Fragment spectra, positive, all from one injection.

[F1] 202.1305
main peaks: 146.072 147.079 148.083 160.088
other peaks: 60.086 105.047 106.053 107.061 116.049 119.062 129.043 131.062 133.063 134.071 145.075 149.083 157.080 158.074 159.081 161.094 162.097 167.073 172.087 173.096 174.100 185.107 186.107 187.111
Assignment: Ion C12H16N3+, likely [M+H]+ of C12H15N3; structure open. Eluted at 163 s.
Fragment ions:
185.107 C12H13N2+ loss of NH3
172.087 C10H10N3+ loss of C2H6
160.088 C9H10N3+ loss of C3H6
146.072 C8H8N3+ loss of C4H8
Candidates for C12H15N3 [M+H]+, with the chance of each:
7,8,9,10-tetrahydro-6H-azepino[1,2-a]benzimidazol-4-amine, Nc1cccc2c1nc1n2CCCCC1, p=24%
7,8,9,10-tetrahydro-6H-azepino[1,2-a]benzimidazol-3-amine, Nc1ccc2c(c1)nc1n2CCCCC1, p=22%
Nc1ccc2nc3n(c2c1)CCCCC3 (in silico), p=3%
not listed, p=51%

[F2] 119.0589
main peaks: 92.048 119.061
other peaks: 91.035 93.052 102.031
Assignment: Ion C7H7N2+, likely [M+H]+ of C7H6N2; structure open. Eluted at 31 s.
Fragment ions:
119.061 C7H7N2+ precursor
92.048 C6H6N+ loss of HCN
Candidates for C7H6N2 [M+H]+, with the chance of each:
Indazole, c1ccc2[nH]ncc2c1, p=7%
7-Azaindole, c1cnc2[nH]ccc2c1, p=4%
not listed, p=89%

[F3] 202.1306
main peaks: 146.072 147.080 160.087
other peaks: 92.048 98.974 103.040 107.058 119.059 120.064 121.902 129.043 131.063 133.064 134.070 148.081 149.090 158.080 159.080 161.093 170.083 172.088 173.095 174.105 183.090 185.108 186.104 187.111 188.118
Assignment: Ion C12H16N3+, likely [M+H]+ of C12H15N3; structure open. Eluted at 165 s.
Fragment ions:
186.104 C11H12N3+ loss of CH4
160.087 C9H10N3+ loss of C3H6
146.072 C8H8N3+ loss of C4H8
Candidates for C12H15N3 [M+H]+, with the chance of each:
7,8,9,10-tetrahydro-6H-azepino[1,2-a]benzimidazol-4-amine, Nc1cccc2c1nc1n2CCCCC1, p=24%
7,8,9,10-tetrahydro-6H-azepino[1,2-a]benzimidazol-3-amine, Nc1ccc2c(c1)nc1n2CCCCC1, p=22%
Nc1ccc2nc3n(c2c1)CCCCC3 (in silico), p=3%
not listed, p=51%

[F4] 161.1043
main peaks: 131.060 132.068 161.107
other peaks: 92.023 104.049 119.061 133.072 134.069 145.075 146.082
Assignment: Ion C10H13N2+, likely [M+H]+ of C10H12N2; structure open. Eluted at 108 s.
Fragment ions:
161.107 C10H13N2+ precursor
131.060 C8H7N2+ loss of C2H6
Candidates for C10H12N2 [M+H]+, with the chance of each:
2-propyl-1H-benzimidazole, CCCc1nc2ccccc2[nH]1, p=24%
not listed, p=76%

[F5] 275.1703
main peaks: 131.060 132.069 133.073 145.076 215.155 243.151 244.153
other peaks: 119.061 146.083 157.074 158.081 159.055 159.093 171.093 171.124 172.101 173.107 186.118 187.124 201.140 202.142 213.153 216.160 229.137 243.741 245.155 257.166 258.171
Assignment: Ion C16H23N2O2+, likely [M+H]+ of C16H22N2O2; structure open. Eluted at 233 s.
Fragment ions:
243.151 C15H19N2O+ loss of CH4O
215.155 C14H19N2+ loss of C2H4O2
145.076 C9H9N2+ loss of C7H14O2
131.060 C8H7N2+ loss of C8H16O2
Candidates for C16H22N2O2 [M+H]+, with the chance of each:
COC(=O)CCCCCCCc1nc2ccccc2[nH]1 (in silico), p=22%
not listed, p=78%

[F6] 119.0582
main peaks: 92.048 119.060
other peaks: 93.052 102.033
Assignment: Ion C7H7N2+, likely [M+H]+ of C7H6N2; structure open. Eluted at 30 s.
Fragment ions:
119.060 C7H7N2+ precursor
102.033 C7H4N+ loss of NH3
92.048 C6H6N+ loss of HCN
Candidates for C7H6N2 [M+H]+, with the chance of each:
Indazole, c1ccc2[nH]ncc2c1, p=7%
7-Azaindole, c1cnc2[nH]ccc2c1, p=4%
not listed, p=89%

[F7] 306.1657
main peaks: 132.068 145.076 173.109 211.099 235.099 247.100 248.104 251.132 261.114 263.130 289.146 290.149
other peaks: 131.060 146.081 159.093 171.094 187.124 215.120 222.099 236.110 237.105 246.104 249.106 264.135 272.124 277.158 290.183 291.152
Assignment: Ion C18H20N5+, likely [M+H]+ of C18H19N5; structure open. Eluted at 167 s.
Fragment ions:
289.146 C18H17N4+ loss of NH3
263.130 C16H15N4+ loss of C2H5N
261.114 C16H13N4+ loss of C2H7N
251.132 C15H15N4+ loss of C3H5N
247.100 C15H11N4+ loss of C3H9N
246.104 C16H12N3+ loss of C2H8N2
235.099 C14H11N4+ loss of C4H9N
211.099 C12H11N4+ loss of C6H9N
187.124 C12H15N2+ loss of C6H5N3
173.109 C11H13N2+ loss of C7H7N3
159.093 C10H11N2+ loss of C8H9N3
145.076 C9H9N2+ loss of C9H11N3
131.060 C8H7N2+ loss of C10H13N3

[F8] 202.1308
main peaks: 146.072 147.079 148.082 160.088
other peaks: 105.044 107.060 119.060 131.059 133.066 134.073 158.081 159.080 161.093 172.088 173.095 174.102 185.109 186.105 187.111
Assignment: Ion C12H16N3+, likely [M+H]+ of C12H15N3; structure open. Eluted at 164 s.
Fragment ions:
185.109 C12H13N2+ loss of NH3
160.088 C9H10N3+ loss of C3H6
146.072 C8H8N3+ loss of C4H8
Candidates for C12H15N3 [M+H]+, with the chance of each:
7,8,9,10-tetrahydro-6H-azepino[1,2-a]benzimidazol-4-amine, Nc1cccc2c1nc1n2CCCCC1, p=24%
7,8,9,10-tetrahydro-6H-azepino[1,2-a]benzimidazol-3-amine, Nc1ccc2c(c1)nc1n2CCCCC1, p=22%
Nc1ccc2nc3n(c2c1)CCCCC3 (in silico), p=3%
not listed, p=51%

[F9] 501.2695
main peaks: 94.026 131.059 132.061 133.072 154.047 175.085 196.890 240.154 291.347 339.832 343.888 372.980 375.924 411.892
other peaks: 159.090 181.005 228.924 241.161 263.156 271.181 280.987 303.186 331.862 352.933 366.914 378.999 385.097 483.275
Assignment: C15H17N3, seen as [2M+Na]+; assigned to Ditolylguanidine, Cc1ccccc1N=C(N)Nc1ccccc1C. This ion alone may not settle the call. Eluted at 205 s.
Fragment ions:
263.156 C18H19N2+
133.072 C6H10N2Na+

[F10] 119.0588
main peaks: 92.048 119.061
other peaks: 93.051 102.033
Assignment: Ion C7H7N2+, likely [M+H]+ of C7H6N2; structure open. Eluted at 32 s.
Fragment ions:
119.061 C7H7N2+ precursor
102.033 C7H4N+ loss of NH3
92.048 C6H6N+ loss of HCN
Candidates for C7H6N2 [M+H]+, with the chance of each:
Indazole, c1ccc2[nH]ncc2c1, p=7%
7-Azaindole, c1cnc2[nH]ccc2c1, p=4%
not listed, p=89%

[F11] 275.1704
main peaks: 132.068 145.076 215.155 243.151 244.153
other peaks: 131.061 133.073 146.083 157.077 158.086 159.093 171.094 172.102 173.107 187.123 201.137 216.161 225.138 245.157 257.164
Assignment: Ion C16H23N2O2+, likely [M+H]+ of C16H22N2O2; structure open. Eluted at 232 s.
Fragment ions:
243.151 C15H19N2O+ loss of CH4O
215.155 C14H19N2+ loss of C2H4O2
145.076 C9H9N2+ loss of C7H14O2
131.061 C8H7N2+ loss of C8H16O2
Candidates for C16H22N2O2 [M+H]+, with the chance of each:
COC(=O)CCCCCCCc1nc2ccccc2[nH]1 (in silico), p=22%
not listed, p=78%

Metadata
MS platform: impact
Run details: material: sea surface water; extract: C18 solid-phase filter; method: injection 20 uL
Study: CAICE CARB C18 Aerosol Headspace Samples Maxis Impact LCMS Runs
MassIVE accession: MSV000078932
